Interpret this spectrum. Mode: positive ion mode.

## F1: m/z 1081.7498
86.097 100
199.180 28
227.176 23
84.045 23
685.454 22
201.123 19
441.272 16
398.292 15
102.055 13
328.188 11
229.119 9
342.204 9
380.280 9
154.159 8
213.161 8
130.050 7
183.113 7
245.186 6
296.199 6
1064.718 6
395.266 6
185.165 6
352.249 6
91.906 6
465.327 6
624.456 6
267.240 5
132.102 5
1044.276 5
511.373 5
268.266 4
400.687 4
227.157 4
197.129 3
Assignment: Likely formula C55H97N7O13 ([M+NH4]+, ion C55H101N8O13+). Likely class: Peptidomimetics. Confidence 0.96. RT 5.9 min.
Candidates for C55H97N7O13 [M+NH4]+, with the chance of each: 7% CC(C)CCCCCCCCCCCC1CC(=O)NC(CCC(=O)O)C(=O)NC(CC(C)C)C(=O)NC(CC(C)C)C(=O)NC(C(C)C)C(=O)NC(CC(=O)O)C(=O)NC(CC(C)C)C(=O)NC(CC(C)C)C(=O)O1 (in silico) | 4% CCC(C)C1NC(=O)C(CC(C)C)NC(=O)C(CC(=O)O)NC(=O)C(C(C)C)NC(=O)C(CC(C)C)NC(=O)C(CC(C)C)NC(=O)C(CCC(=O)O)NC(=O)CC(CCCCCCCCCCCC(C)C)OC1=O (in silico) | 89% something else
Assigned peaks: 84.045: C4H6NO+ | 86.097: C5H12N+ | 102.055: C4H8NO2+ | 130.050: C5H8NO3+ | 132.102: C6H14NO2+ | 154.159: C10H20N+ | 183.113: C9H15N2O2+ | 185.165: C10H21N2O+ | 199.180: C11H23N2O+ | 201.123: C9H17N2O3+ | 213.161: C11H21N2O2+ | 227.176: C12H23N2O2+ | 229.119: C10H17N2O4+ | 245.186: C12H25N2O3+

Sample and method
Species: Bacillus subtilis
Acquired on: Q Exactive
Study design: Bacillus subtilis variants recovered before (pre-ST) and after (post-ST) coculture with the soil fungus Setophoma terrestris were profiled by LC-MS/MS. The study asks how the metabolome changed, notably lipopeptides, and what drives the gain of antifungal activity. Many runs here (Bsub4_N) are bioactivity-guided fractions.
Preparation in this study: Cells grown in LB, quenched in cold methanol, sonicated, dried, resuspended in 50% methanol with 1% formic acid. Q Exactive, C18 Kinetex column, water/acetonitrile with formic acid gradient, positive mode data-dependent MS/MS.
Dataset: Bacillus-Fungus interaction IV
